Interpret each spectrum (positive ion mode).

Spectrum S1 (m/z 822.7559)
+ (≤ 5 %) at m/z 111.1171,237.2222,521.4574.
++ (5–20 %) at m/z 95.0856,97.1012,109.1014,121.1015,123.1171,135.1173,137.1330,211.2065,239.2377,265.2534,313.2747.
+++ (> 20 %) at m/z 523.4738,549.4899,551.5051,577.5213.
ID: triacylglycerol; TG 48:1; C51H96O6; [M+NH4]+. Retention 1680 s.
Fragment ions: 95.0856 C7H11+ | 97.1012 C7H13+ | 109.1014 C8H13+ | 121.1015 C9H13+ | 123.1171 C9H15+ | 135.1173 C10H15+ | 137.1330 C10H17+ | 211.2065 C14H27O+ | 237.2222 C16H29O+ | 239.2377 C16H31O+ | 265.2534 C18H33O+ | 313.2747 C19H37O3+ | 523.4738 C33H63O4+ | 549.4899 C35H65O4+ | 551.5051 C35H67O4+ | 577.5213 C37H69O4+

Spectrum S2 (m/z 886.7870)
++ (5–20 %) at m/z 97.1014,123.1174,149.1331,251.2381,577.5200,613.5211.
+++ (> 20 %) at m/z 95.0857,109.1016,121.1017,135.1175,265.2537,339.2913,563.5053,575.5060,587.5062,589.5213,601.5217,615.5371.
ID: [M+NH4]+ of TG 53:4, C56H100O6 (rule-based lipid annotation). Only the total of carbons and double bonds is known. Retention 1667 s.
Fragment ions: 95.0857 C7H11+ | 97.1014 C7H13+ | 109.1016 C8H13+ | 121.1017 C9H13+ | 123.1174 C9H15+ | 135.1175 C10H15+ | 149.1331 C11H17+ | 251.2381 C17H31O+ | 265.2537 C18H33O+ | 339.2913 C21H39O3+ | 563.5053 C36H67O4+ | 575.5060 C37H67O4+ | 577.5200 C37H69O4+ | 587.5062 C38H67O4+ | 589.5213 C38H69O4+ | 601.5217 C39H69O4+ | 613.5211 C40H69O4+ | 615.5371 C40H71O4+

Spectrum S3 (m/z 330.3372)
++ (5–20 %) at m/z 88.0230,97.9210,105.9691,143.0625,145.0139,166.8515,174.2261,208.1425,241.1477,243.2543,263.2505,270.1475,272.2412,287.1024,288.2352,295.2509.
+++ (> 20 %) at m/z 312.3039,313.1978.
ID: Composition C20H44NO2+; not identified further. Retention 1907 s.
Chance of each structure for C20H40O2 [M+NH4]+: eicosanoate, CCCCCCCCCCCCCCCCCCCC(=O)O: 0.30 | ethyl stearate, CCCCCCCCCCCCCCCCCC(=O)OCC: 0.05 | Decyl decanoate, CCCCCCCCCCOC(=O)CCCCCCCCC: 0.03 | other: 0.62

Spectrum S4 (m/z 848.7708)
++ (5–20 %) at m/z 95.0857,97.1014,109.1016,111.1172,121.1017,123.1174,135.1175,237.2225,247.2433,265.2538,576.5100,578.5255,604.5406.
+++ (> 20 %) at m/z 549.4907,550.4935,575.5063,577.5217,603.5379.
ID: [M+NH4]+ of TG 50:2, C53H98O6 (rule-based lipid annotation). Sum composition; the individual chains are not resolved. Retention 1669 s.
Fragment ions: 95.0857 C7H11+ | 97.1014 C7H13+ | 109.1016 C8H13+ | 111.1172 C8H15+ | 121.1017 C9H13+ | 123.1174 C9H15+ | 135.1175 C10H15+ | 237.2225 C16H29O+ | 247.2433 C18H31+ | 265.2538 C18H33O+ | 549.4907 C35H65O4+ | 575.5063 C37H67O4+ | 577.5217 C37H69O4+ | 603.5379 C39H71O4+

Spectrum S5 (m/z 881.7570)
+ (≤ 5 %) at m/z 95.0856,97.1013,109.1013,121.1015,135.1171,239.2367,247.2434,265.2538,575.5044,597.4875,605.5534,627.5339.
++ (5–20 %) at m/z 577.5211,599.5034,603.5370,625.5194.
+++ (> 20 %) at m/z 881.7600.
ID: Likely formula C55H102O6 ([M+Na]+, ion C55H102NaO6+). Likely class: Glycerolipids. Retention 1712 s.
Fragment ions: 95.0856 C7H11+ | 109.1013 C8H13+ | 135.1171 C10H15+ | 265.2538 C18H33O+ | 577.5211 C37H69O4+ | 597.4875 C37H66NaO4+ | 603.5370 C39H71O4+ | 605.5534 C39H73O4+ | 625.5194 C39H70NaO4+ | 627.5339 C39H72NaO4+ | 881.7600 C55H102NaO6+ precursor

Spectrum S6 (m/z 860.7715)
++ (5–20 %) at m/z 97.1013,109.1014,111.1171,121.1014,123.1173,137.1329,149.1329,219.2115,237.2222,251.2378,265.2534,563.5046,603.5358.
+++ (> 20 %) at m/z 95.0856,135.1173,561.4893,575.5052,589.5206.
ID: Level 3: TG 51:3 | C54H98O6 | [M+NH4]+. Only the total of carbons and double bonds is known. Retention 1659 s.
Fragment ions: 95.0856 C7H11+ | 97.1013 C7H13+ | 109.1014 C8H13+ | 111.1171 C8H15+ | 121.1014 C9H13+ | 123.1173 C9H15+ | 135.1173 C10H15+ | 137.1329 C10H17+ | 149.1329 C11H17+ | 219.2115 C16H27+ | 237.2222 C16H29O+ | 251.2378 C17H31O+ | 265.2534 C18H33O+ | 561.4893 C36H65O4+ | 563.5046 C36H67O4+ | 575.5052 C37H67O4+ | 589.5206 C38H69O4+ | 603.5358 C39H71O4+

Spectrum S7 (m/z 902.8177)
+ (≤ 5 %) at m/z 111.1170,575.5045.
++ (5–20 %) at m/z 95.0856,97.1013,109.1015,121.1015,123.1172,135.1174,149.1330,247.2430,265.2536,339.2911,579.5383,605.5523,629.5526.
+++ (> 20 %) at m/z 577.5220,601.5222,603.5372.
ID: Level 3: TG 54:3 | C57H104O6 | [M+NH4]+. Retention 1716 s.
Fragment ions: 95.0856 C7H11+ | 97.1013 C7H13+ | 109.1015 C8H13+ | 111.1170 C8H15+ | 121.1015 C9H13+ | 123.1172 C9H15+ | 135.1174 C10H15+ | 149.1330 C11H17+ | 247.2430 C18H31+ | 265.2536 C18H33O+ | 339.2911 C21H39O3+ | 575.5045 C37H67O4+ | 577.5220 C37H69O4+ | 579.5383 C37H71O4+ | 601.5222 C39H69O4+ | 603.5372 C39H71O4+ | 605.5523 C39H73O4+ | 629.5526 C41H73O4+

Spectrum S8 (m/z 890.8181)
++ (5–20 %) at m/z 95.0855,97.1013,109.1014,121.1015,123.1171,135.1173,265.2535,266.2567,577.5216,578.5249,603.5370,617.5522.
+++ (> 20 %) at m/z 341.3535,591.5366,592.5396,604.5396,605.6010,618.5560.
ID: [M+NH4]+ of TG 53:2, C56H104O6 (rule-based lipid annotation). Only the total of carbons and double bonds is known. Retention 1716 s.
Fragment ions: 95.0855 C7H11+ | 97.1013 C7H13+ | 109.1014 C8H13+ | 121.1015 C9H13+ | 123.1171 C9H15+ | 135.1173 C10H15+ | 265.2535 C18H33O+ | 577.5216 C37H69O4+ | 591.5366 C38H71O4+ | 603.5370 C39H71O4+ | 617.5522 C40H73O4+

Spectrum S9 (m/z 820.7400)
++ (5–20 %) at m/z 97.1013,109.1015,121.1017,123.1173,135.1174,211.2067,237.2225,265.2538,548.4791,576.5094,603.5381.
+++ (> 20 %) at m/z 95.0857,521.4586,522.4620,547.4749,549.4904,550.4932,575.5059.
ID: Level 3: TG 48:2 | C51H94O6 | [M+NH4]+. Only the total of carbons and double bonds is known. Retention 1641 s.
Fragment ions: 95.0857 C7H11+ | 97.1013 C7H13+ | 109.1015 C8H13+ | 121.1017 C9H13+ | 123.1173 C9H15+ | 135.1174 C10H15+ | 211.2067 C14H27O+ | 237.2225 C16H29O+ | 265.2538 C18H33O+ | 521.4586 C33H61O4+ | 547.4749 C35H63O4+ | 549.4904 C35H65O4+ | 575.5059 C37H67O4+ | 603.5381 C39H71O4+

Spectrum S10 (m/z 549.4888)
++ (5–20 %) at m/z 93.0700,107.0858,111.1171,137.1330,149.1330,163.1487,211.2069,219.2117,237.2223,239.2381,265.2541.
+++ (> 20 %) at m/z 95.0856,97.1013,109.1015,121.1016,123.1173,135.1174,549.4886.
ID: Composition C35H65O4+; not identified further. Likely class: Glycerolipids. Retention 1646 s.
Fragment ions: 93.0700 C7H9+ | 95.0856 C7H11+ | 97.1013 C7H13+ | 107.0858 C8H11+ | 109.1015 C8H13+ | 111.1171 C8H15+ | 121.1016 C9H13+ | 123.1173 C9H15+ | 135.1174 C10H15+ | 137.1330 C10H17+ | 149.1330 C11H17+ | 163.1487 C12H19+ | 211.2069 C14H27O+ | 219.2117 C16H27+ | 237.2223 C16H29O+ | 239.2381 C16H31O+ | 265.2541 C18H33O+ | 549.4886 C35H65O4+ precursor

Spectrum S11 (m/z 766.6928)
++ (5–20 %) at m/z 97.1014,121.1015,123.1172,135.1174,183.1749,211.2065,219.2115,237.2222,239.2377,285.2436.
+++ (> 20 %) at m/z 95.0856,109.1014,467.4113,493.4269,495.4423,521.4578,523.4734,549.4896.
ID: Level 3: TG 44:1 | C47H88O6 | [M+NH4]+. Only the total of carbons and double bonds is known. Retention 1617 s.
Fragment ions: 95.0856 C7H11+ | 97.1014 C7H13+ | 109.1014 C8H13+ | 121.1015 C9H13+ | 123.1172 C9H15+ | 135.1174 C10H15+ | 183.1749 C12H23O+ | 211.2065 C14H27O+ | 219.2115 C16H27+ | 237.2222 C16H29O+ | 239.2377 C16H31O+ | 285.2436 C17H33O3+ | 467.4113 C29H55O4+ | 493.4269 C31H57O4+ | 495.4423 C31H59O4+ | 521.4578 C33H61O4+ | 523.4734 C33H63O4+ | 549.4896 C35H65O4+

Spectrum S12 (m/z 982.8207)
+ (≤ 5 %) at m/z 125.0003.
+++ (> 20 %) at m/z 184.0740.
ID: Lipid PC 50:2 (C58H112NO8P, [M+H]+); chains and positions are not fixed. Retention 1628 s.
Fragment ions: 125.0003 C2H6O4P+ | 184.0740 C5H15NO4P+

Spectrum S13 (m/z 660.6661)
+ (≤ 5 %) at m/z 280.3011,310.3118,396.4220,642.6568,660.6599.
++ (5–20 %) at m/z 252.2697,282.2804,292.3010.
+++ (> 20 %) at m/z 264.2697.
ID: [M+H-H2O]+ of Cer 18:1;O2/26:0, C44H87NO3 (rule-based lipid annotation). Double-bond positions are not determined. Retention 1580 s.
Fragment ions: 252.2697 C17H34N+ | 264.2697 C18H34N+ | 282.2804 C18H36NO+ | 292.3010 C20H38N+ | 660.6599 C44H86NO2+ precursor

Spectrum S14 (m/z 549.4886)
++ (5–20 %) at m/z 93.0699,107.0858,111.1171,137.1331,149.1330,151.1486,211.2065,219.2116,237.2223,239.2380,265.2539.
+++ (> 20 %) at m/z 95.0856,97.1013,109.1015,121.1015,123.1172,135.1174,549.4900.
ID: Composition C35H65O4+; not identified further. Likely class: Glycerolipids. Retention 1676 s.
Fragment ions: 93.0699 C7H9+ | 95.0856 C7H11+ | 97.1013 C7H13+ | 107.0858 C8H11+ | 109.1015 C8H13+ | 111.1171 C8H15+ | 121.1015 C9H13+ | 123.1172 C9H15+ | 135.1174 C10H15+ | 137.1331 C10H17+ | 149.1330 C11H17+ | 151.1486 C11H19+ | 211.2065 C14H27O+ | 219.2116 C16H27+ | 237.2223 C16H29O+ | 239.2380 C16H31O+ | 265.2539 C18H33O+ | 549.4900 C35H65O4+ precursor

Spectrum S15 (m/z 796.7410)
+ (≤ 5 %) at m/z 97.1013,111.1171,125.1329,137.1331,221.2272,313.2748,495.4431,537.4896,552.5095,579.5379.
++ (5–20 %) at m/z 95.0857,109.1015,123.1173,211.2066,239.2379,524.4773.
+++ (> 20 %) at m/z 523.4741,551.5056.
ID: Lipid: TG 46:0 (C49H94O6, [M+NH4]+). Only the total of carbons and double bonds is known. Retention 1674 s.
Fragment ions: 95.0857 C7H11+ | 97.1013 C7H13+ | 109.1015 C8H13+ | 123.1173 C9H15+ | 211.2066 C14H27O+ | 239.2379 C16H31O+ | 495.4431 C31H59O4+ | 523.4741 C33H63O4+ | 551.5056 C35H67O4+

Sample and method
Source: Homo sapiens
Instrument: LTQ Orbitrap Velos
Method: positive ion mode lipidomics, LC-MS/MS
Strain: HEK293T cell line
Material: cultured cells (lipid extract)
Genotype: ZIKV NS4B expression
Title: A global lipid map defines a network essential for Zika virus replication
